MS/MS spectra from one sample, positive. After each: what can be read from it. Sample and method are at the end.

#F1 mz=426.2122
- dominant: 391.1743 [C21H27O7+ (H2O + NH3 lost)]
- major: 409.1867 [C21H29O8+ (NH3 lost)],377.1595 [C20H25O7+ (CH7NO lost)],373.1642 [C21H25O6+ (2 H2O + NH3 lost)],363.1809 [C20H27O6+ (CH5NO2 lost)],359.1489 [C20H23O6+ (CH9NO2 lost)],345.1698 [C20H25O5+ (CH7NO3 lost)],331.1537 [C19H23O5+ (C2H9NO3 lost)],327.1588 [C20H23O4+ (CH9NO4 lost)],313.1428 [C19H21O4+]
- minor: 391.2130,373.2039,355.1529 [C21H23O5+ (H9NO3 lost)],349.1650 [C19H25O6+ (C2H7NO2 lost)],341.1392 [C20H21O5+ (CH11NO3 lost)],327.1953,317.1753 [C19H25O4+],317.1388 [C18H21O5+],303.1595 [C18H23O4+],299.1644 [C19H23O3+],299.1271 [C18H19O4+],285.1484 [C18H21O3+],271.1332,267.1373 [C18H19O2+],257.1538 [C17H21O2+],253.1226,243.1375 [C16H19O2+],229.1224 [C15H17O2+],199.1117 [C14H15O+],197.1328 [C15H17+],171.1174 [C13H15+],157.1017 [C12H13+],135.0806 [C9H11O+],119.0854 [C9H11+],109.0650 [C7H9O+],95.0856 [C7H11+]
Interpretation: Ion C21H32NO8+, likely [M+NH4]+ of C21H28O8; structure open. (p = 0.97). It comes off at 413 s.

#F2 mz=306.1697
- dominant: 289.1432 [C17H21O4+ (NH3 lost)]
- major: 271.1327 [C17H19O3+ (H2O + NH3 lost)]
- minor: 243.1381 [C16H19O2+ (CH5NO2 lost)],225.1277 [C16H17O+ (CH7NO3 lost)],215.1433 [C15H19O+ (C2H5NO3 lost)],151.0755 [C9H11O2+],93.0699 [C7H9+]
- trace: 306.1718 [precursor],253.1231,239.1278 [C13H19O4+ (C4H5N lost)],203.0470,197.1325 [C15H17+],167.0707 [C9H11O3+],149.0598 [C9H9O2+],121.0649,107.0856 [C8H11+],105.0698,85.0285 [C4H5O2+]
Interpretation: Ion C17H24NO4+, likely [M+NH4]+ of C17H20O4; structure open. (p = 0.97). It comes off at 414 s.

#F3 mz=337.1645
- dominant: 337.1636 [precursor]
- major: 319.1538 [C18H23O5+ (H2O lost)],301.1443 [C18H21O4+ (2 H2O lost)],273.1485 [C17H21O3+ (CH2O2 + H2O lost)],259.1332 [C16H19O3+ (C2H6O3 lost)],249.1104,245.1541 [C16H21O2+ (C2H4O4 lost)],231.1380 [C15H19O2+],213.1285 [C15H17O+],157.1011 [C12H13+]
- minor: 319.1897,301.1799,291.1592 [C17H23O4+ (CH2O2 lost)],277.1433 [C16H21O4+ (C2H4O2 lost)],245.1164,241.1226 [C16H17O2+ (C2H8O4 lost)],217.1228 [C14H17O2+],203.1061 [C13H15O2+],189.0911 [C12H13O2+],185.1324 [C14H17+],173.1326 [C13H17+],173.0959 [C12H13O+],171.1166 [C13H15+],161.0964 [C11H13O+],159.1172 [C12H15+],147.0805 [C10H11O+],145.1012 [C11H13+],135.0804 [C9H11O+],133.1011 [C10H13+],121.1014 [C9H13+],119.0857 [C9H11+],109.0649 [C7H9O+],107.0856 [C8H11+],105.0699 [C8H9+],95.0856 [C7H11+],93.0700 [C7H9+]
Interpretation: Ion formula C18H25O6+; adduct and structure open. (p = 1.00). It comes off at 415 s.

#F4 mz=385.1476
- dominant: 385.1472 [precursor]
- major: 325.1258 [C14H22NaO7+ (C2H4O2 lost)],297.1306 [C13H22NaO6+ (C3H4O3 lost)]
- minor: 343.1367 [C14H24NaO8+ (C2H2O lost)],225.0734 [C9H14NaO5+]
- trace: 350.1666,313.0887 [C12H18NaO8+ (C4H8O lost)],289.1433,283.1142,281.1346,271.0787 [C10H16NaO7+],253.0687 [C10H14NaO6+],241.0683,229.1221,223.0583 [C9H12NaO5+],207.0629 [C9H12NaO4+],197.0787 [C8H14NaO4+],181.0840 [C8H14NaO3+],173.0959 [C12H13O+],161.0961,147.0804,145.1010,143.0855,135.0804,133.1015 [C10H13+],119.0855,113.0581,109.0646,107.0854,105.0698 [C8H9+],95.0855,93.0698
Interpretation: Ion C16H26NaO9+, likely [M+Na]+ of C16H26O9; structure open. Class: Carboxylic acids and derivatives. (p = 0.95). It comes off at 417 s.

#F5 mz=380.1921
- dominant: 115.0754 [C6H11O2+]
- major: 129.0182 [C5H5O4+]
- minor: 185.0809 [C9H13O4+],157.0133 [C6H5O5+]
- trace: 285.1324,257.1375,217.0345,203.0911,183.0653 [C9H11O4+],139.0026
Interpretation: Ion C16H30NO9+, likely [M+NH4]+ of C16H26O9; structure open. Class: Carboxylic acids and derivatives. (p = 0.99). It comes off at 417 s.

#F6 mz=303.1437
- dominant: 129.0184 [C5H5O4+]
- major: 185.0811 [C9H13O4+],157.0134 [C6H5O5+]
- minor: 183.0655 [C9H11O4+],139.0027
- trace: 285.1298,203.0914 [C9H15O5+],147.0290 [C5H7O5+]
Interpretation: Ion formula C14H23O7+; adduct and structure open. Class: Carboxylic acids and derivatives. (p = 1.00). It comes off at 418 s.

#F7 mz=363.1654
- dominant: 115.0754 [C6H11O2+]
- major: 129.0183 [C5H5O4+]
- minor: 185.0810 [C9H13O4+],157.0133 [C6H5O5+]
- trace: 217.0345 [C8H9O7+],183.0653,139.0026
Interpretation: Ion formula C16H27O9+; adduct and structure open. Class: Carboxylic acids and derivatives. (p = 1.00). It comes off at 418 s.

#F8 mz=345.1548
- dominant: 157.0133 [C6H5O5+]
- major: 139.0026
- minor: 285.1322,129.0182 [C5H5O4+]
- trace: 327.1593,299.1638,281.1536,213.0756 [C10H13O5+],211.0600 [C10H11O5+],185.0809 [C9H13O4+],119.0856,115.0753,113.0234 [C5H5O3+],111.0076,107.0858
Interpretation: Ion formula C16H25O8+; adduct and structure open. (p = 0.99). It comes off at 418 s.

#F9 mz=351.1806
- dominant: 351.1806 [precursor]
- major: 333.1698 [C19H25O5+ (H2O lost)],315.1583 [C19H23O4+ (2 H2O lost)],287.1642 [C18H23O3+ (CH2O2 + H2O lost)],287.1292 [C17H19O4+ (C2H8O2 lost)],273.1484 [C17H21O3+ (C2H6O3 lost)],245.1174 [C15H17O3+],227.1425 [C16H19O+],213.1270 [C15H17O+],185.1320 [C14H17+],171.1167 [C13H15+],159.1168 [C12H15+],157.1011 [C12H13+],135.0804 [C9H11O+],133.1011 [C10H13+],123.0803 [C8H11O+],119.0855 [C9H11+],109.0648 [C7H9O+],107.0855 [C8H11+]
- minor: 315.1956,269.1536 [C18H21O2+ (CH6O4 lost)],259.1315,255.1374 [C17H19O2+ (C2H8O4 lost)],241.1230 [C16H17O2+],231.1382 [C15H19O2+],227.1069,217.1223 [C14H17O2+],199.1117 [C14H15O+],187.1121 [C13H15O+],173.1327 [C13H17+],173.0961 [C12H13O+],161.0963 [C11H13O+],145.1012 [C11H13+],121.1013 [C9H13+],105.0701 [C8H9+],95.0856 [C7H11+]
Interpretation: Ion formula C19H27O6+; adduct and structure open. (p = 1.00). It comes off at 419 s.

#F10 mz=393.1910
- dominant: 393.1906 [precursor]
- major: 375.1813 [C21H27O6+ (H2O lost)],357.1699 [C21H25O5+ (2 H2O lost)],329.1749 [C20H25O4+ (CH2O2 + H2O lost)],315.1592 [C19H23O4+ (C2H6O3 lost)],311.1641 [C20H23O3+ (CH6O4 lost)],269.1531 [C18H21O2+]
- minor: 361.1663 [C20H25O6+ (CH4O lost)],301.1443 [C18H21O4+ (C3H8O3 lost)],297.1484 [C19H21O3+ (C2H8O4 lost)],283.1690 [C19H23O2+],273.1480 [C17H21O3+],273.1126 [C16H17O4+],241.1221 [C16H17O2+],227.1434 [C16H19O+],217.1224 [C14H17O2+],199.1126 [C14H15O+],195.1173 [C15H15+],177.0915 [C11H13O2+],175.1116 [C12H15O+],173.0960 [C12H13O+],171.1167 [C13H15+],161.0958 [C11H13O+],157.1017 [C12H13+],149.0962 [C10H13O+],147.0808 [C10H11O+],145.1014 [C11H13+],135.0810 [C9H11O+],123.0804 [C8H11O+],121.1016 [C9H13+],119.0858 [C9H11+],109.0650 [C7H9O+],107.0855 [C8H11+],95.0855 [C7H11+],93.0701 [C7H9+],81.0700 [C6H9+]
Interpretation: Ion C21H29O7+, likely [M+H]+ of C21H28O7; structure open. (p = 0.86). It comes off at 420 s.

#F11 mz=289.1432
- dominant: 289.1426 [precursor]
- major: 271.1334 [C17H19O3+ (H2O lost)],243.1380 [C16H19O2+ (CH2O2 lost)],225.1279 [C16H17O+ (CH2O2 + H2O lost)]
- minor: 271.1693,253.1230 [C17H17O2+ (2 H2O lost)],229.1593,229.1224 [C15H17O2+ (C2H4O2 lost)],227.1438 [C16H19O+ (CH2O3 lost)],215.1436 [C15H19O+ (C2H2O3 lost)],213.1270 [C15H17O+ (C2H4O3 lost)],211.1130,201.1280 [C14H17O+ (C3H4O3 lost)],197.1326 [C15H17+ (C2H4O4 lost)],197.0974,187.1115 [C13H15O+],183.1167 [C14H15+],173.1326 [C13H17+],171.1167 [C13H15+],169.1010 [C13H13+],159.1170 [C12H15+],157.1013 [C12H13+],155.0858 [C12H11+],151.0755 [C9H11O2+],149.0597 [C9H9O2+],145.1018 [C11H13+],143.0857 [C11H11+],133.1014 [C10H13+],131.0857 [C10H11+],119.0856 [C9H11+],109.0645 [C7H9O+],107.0854 [C8H11+],105.0699 [C8H9+],95.0855 [C7H11+],93.0699 [C7H9+],81.0700 [C6H9+]
Interpretation: Ion formula C17H21O4+; adduct and structure open. (p = 1.00). It comes off at 423 s.

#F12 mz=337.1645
- dominant: 337.1634 [precursor]
- major: 319.1898,319.1540 [C18H23O5+ (H2O lost)],301.1795,291.1585 [C17H23O4+ (CH2O2 lost)],287.1641,273.1486 [C17H21O3+ (CH2O2 + H2O lost)],259.1325 [C16H19O3+ (C2H6O3 lost)],245.1535 [C16H21O2+ (C2H4O4 lost)],231.1385 [C15H19O2+],217.1229 [C14H17O2+],213.1275 [C15H17O+],199.1119 [C14H15O+],185.1328 [C14H17+],173.1326 [C13H17+],173.0960 [C12H13O+],171.1168 [C13H15+],161.0964 [C11H13O+],159.1170 [C12H15+],157.1011 [C12H13+],145.1012 [C11H13+],135.0803 [C9H11O+],133.1014 [C10H13+],121.1010 [C9H13+],119.0855 [C9H11+],107.0856 [C8H11+],105.0700 [C8H9+],95.0855 [C7H11+]
- minor: 259.1698 [C17H23O2+ (CH2O4 lost)],241.1579 [C17H21O+ (CH4O5 lost)],227.1428 [C16H19O+],201.1272 [C14H17O+],189.1280 [C13H17O+],175.1118 [C12H15O+],109.0649 [C7H9O+],93.0699 [C7H9+]
Interpretation: Ion formula C18H25O6+; adduct and structure open. (p = 1.00). It comes off at 424 s.

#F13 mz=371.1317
- dominant: 371.1319 [precursor]
- major: 271.0789 [C10H16NaO7+]
- minor: 325.1255 [C14H22NaO7+ (CH2O2 lost)],297.0575 [C11H14NaO8+ (C4H10O lost)],225.0738 [C9H14NaO5+],101.0598 [C5H9O2+]
- trace: 336.1877,336.1507,321.1335,318.1783,275.1280,255.0471 [C9H12NaO7+],253.0686 [C10H14NaO6+],243.1382,233.1182 [C14H17O3+],229.1226,207.0632 [C9H12NaO4+],187.1120 [C13H15O+],181.0851 [C10H13O3+],163.0754 [C10H11O2+],159.1167 [C12H15+],147.0803 [C10H11O+],145.1013 [C11H13+],141.0524 [C5H10NaO3+],133.1011 [C10H13+],131.0857 [C10H11+],123.0803 [C8H11O+],121.1011 [C9H13+],116.0787,115.0756 [C6H11O2+],107.0856 [C8H11+],105.0698 [C8H9+],97.0648 [C6H9O+],95.0857 [C7H11+],95.0492 [C6H7O+],93.0698 [C7H9+]
Interpretation: Ion C15H24NaO9+, likely [M+Na]+ of C15H24O9; structure open. Class: Carboxylic acids and derivatives. (p = 0.96). It comes off at 426 s.

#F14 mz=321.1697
- dominant: 321.1686 [precursor]
- major: 303.1588 [C18H23O4+ (H2O lost)]
- minor: 303.1947,285.1489 [C18H21O3+ (2 H2O lost)],275.1643 [C17H23O3+ (CH2O2 lost)],261.1486 [C16H21O3+ (C2H4O2 lost)],257.1541 [C17H21O2+ (CH2O2 + H2O lost)],243.1380 [C16H19O2+ (C2H6O3 lost)],229.1585 [C16H21O+ (C2H4O4 lost)],229.1235 [C15H17O2+ (C3H8O3 lost)],215.1431 [C15H19O+],215.1075 [C14H15O2+],201.1278 [C14H17O+],201.0912 [C13H13O2+],197.1327 [C15H17+],187.1120 [C13H15O+],175.1116 [C12H15O+],173.1328 [C13H17+],173.0962 [C12H13O+],171.1166 [C13H15+],161.0958 [C11H13O+],159.1170 [C12H15+],157.1011 [C12H13+],149.0964 [C10H13O+],145.1013 [C11H13+],143.0856 [C11H11+],135.0807 [C9H11O+],133.1013 [C10H13+],123.0806 [C8H11O+],119.0857 [C9H11+],109.0650 [C7H9O+],107.0856 [C8H11+],105.0699 [C8H9+],95.0856 [C7H11+],93.0700 [C7H9+],85.0286 [C4H5O2+]
Interpretation: Ion C18H25O5+, likely [M+H]+ of C18H24O5; structure open. (p = 0.88). It comes off at 427 s.

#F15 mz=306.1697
- dominant: 289.1431 [C17H21O4+ (NH3 lost)]
- major: 271.1328 [C17H19O3+ (H2O + NH3 lost)],243.1380 [C16H19O2+ (CH5NO2 lost)],225.1276 [C16H17O+ (CH7NO3 lost)]
- minor: 215.1433,197.1325 [C15H17+],151.0754,93.0699 [C7H9+]
- trace: 306.1696 [precursor],253.1224 [C17H17O2+ (2 H2O + NH3 lost)],207.1170 [C16H15+ (CH9NO4 lost)],199.1481,149.0599,147.0441,143.0857 [C11H11+],121.0648,119.0492,107.0856 [C8H11+],105.0699 [C8H9+],81.0700
Interpretation: Level 3: related to the [M+NH4]+ ion of 11a-Hydroxy-4,4,9-trimethyl-9-vinyl-1,2,3,4,9,10,11,11a-octahydrodibenzo[c,e]oxepine-5,7-dione, C=CC1(C)C=C2C(=O)OC(=O)C3=C(CCCC3(C)C)C2(O)CC1, with -C2H4 (-28.0313 Da). Formula C17H20O4, [M+NH4]+. The formula is firmer than the structure. It comes off at 427 s.

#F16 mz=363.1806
- dominant: 363.1809 [precursor],115.0754 [C6H11O2+]
- major: 345.1698 [C20H25O5+ (H2O lost)],317.1751 [C19H25O4+ (CH2O2 lost)],299.1637 [C19H23O3+ (CH2O2 + H2O lost)],129.0182 [C5H5O4+]
- minor: 327.1587 [C20H23O4+ (2 H2O lost)],303.1575,285.1483 [C18H21O3+ (C2H6O3 lost)],281.1531 [C19H21O2+ (CH6O4 lost)],271.1687 [C18H23O2+ (C2H4O4 lost)],267.1377 [C18H19O2+ (C2H8O4 lost)],257.1548 [C17H21O2+],257.1155,243.1376 [C16H19O2+],229.1226 [C15H17O2+],225.1269 [C16H17O+],211.1480 [C16H19+],199.1116 [C14H15O+],197.1328 [C15H17+],187.1119 [C13H15O+],183.1171 [C14H15+],173.0963 [C12H13O+],171.1170 [C13H15+],161.0964 [C11H13O+],157.1013 [C12H13+],145.1015 [C11H13+],143.0855 [C11H11+],135.0804 [C9H11O+],133.1010 [C10H13+],123.0803 [C8H11O+],121.1012 [C9H13+],119.0856 [C9H11+],109.0648 [C7H9O+],107.0854 [C8H11+],93.0698 [C7H9+]
Interpretation: Ion formula C20H27O6+; adduct and structure open. (p = 1.00). It comes off at 431 s.

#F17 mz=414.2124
- dominant: 379.1749 [C20H27O7+ (H2O + NH3 lost)],365.1597 [C19H25O7+ (CH7NO lost)]
- major: 397.1873 [C20H29O8+ (NH3 lost)],361.2025,361.1646 [C20H25O6+ (2 H2O + NH3 lost)],351.1807 [C19H27O6+ (CH5NO2 lost)],347.1486 [C19H23O6+ (CH9NO2 lost)],337.1643 [C18H25O6+ (C2H7NO2 lost)],333.1695 [C19H25O5+ (CH7NO3 lost)],329.1383 [C19H21O5+ (CH11NO3 lost)],319.1538 [C18H23O5+ (C2H9NO3 lost)],315.1585 [C19H23O4+ (CH9NO4 lost)],301.1432 [C18H21O4+],287.1278 [C17H19O4+],283.1330 [C18H19O3+],273.1485 [C17H21O3+],255.1383 [C17H19O2+]
- minor: 333.1318,311.1274 [C19H19O4+],305.1379 [C17H21O5+],287.1641 [C18H23O3+],273.1125,269.1170 [C17H17O3+],259.1330,257.1541 [C17H21O2+],241.1226,231.1372 [C15H19O2+],229.1225,217.1230 [C14H17O2+],215.1069 [C14H15O2+],213.1274 [C15H17O+],149.0963 [C10H13O+],123.0799 [C8H11O+],119.0856 [C9H11+],109.0648 [C7H9O+],107.0854 [C8H11+]
Interpretation: Ion C20H32NO8+, likely [M+NH4]+ of C20H28O8; structure open. (p = 0.95). It comes off at 431 s.

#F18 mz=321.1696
- dominant: 321.1692 [precursor]
- major: 303.1588 [C18H23O4+ (H2O lost)],257.1538 [C17H21O2+ (CH2O2 + H2O lost)],243.1386 [C16H19O2+ (C2H6O3 lost)],107.0857 [C8H11+]
- minor: 303.1944,289.1447 [C17H21O4+ (CH4O lost)],285.1846,285.1486 [C18H21O3+ (2 H2O lost)],275.1645 [C17H23O3+ (CH2O2 lost)],261.1493 [C16H21O3+ (C2H4O2 lost)],229.1224 [C15H17O2+ (C3H8O3 lost)],221.1536 [C14H21O2+],215.1430 [C15H19O+],215.1076 [C14H15O2+],201.1274 [C14H17O+],201.0915 [C13H13O2+],197.1329 [C15H17+],187.1119 [C13H15O+],183.1173 [C14H15+],175.1122 [C12H15O+],173.1326 [C13H17+],173.0962 [C12H13O+],171.1172 [C13H15+],159.1172 [C12H15+],159.0807 [C11H11O+],157.1013 [C12H13+],145.1012 [C11H13+],137.0957 [C9H13O+],135.0806 [C9H11O+],133.1013 [C10H13+],123.0803 [C8H11O+],119.0856 [C9H11+],109.0649 [C7H9O+],95.0854 [C7H11+],93.0701 [C7H9+]
Interpretation: Ion C18H25O5+, likely [M+H]+ of C18H24O5; structure open. (p = 0.89). It comes off at 432 s.

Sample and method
Organism listed for the study: Coral reef
Material: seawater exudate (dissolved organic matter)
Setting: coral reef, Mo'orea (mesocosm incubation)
Data set: IIN - Coral Reef Metabolites Moorea
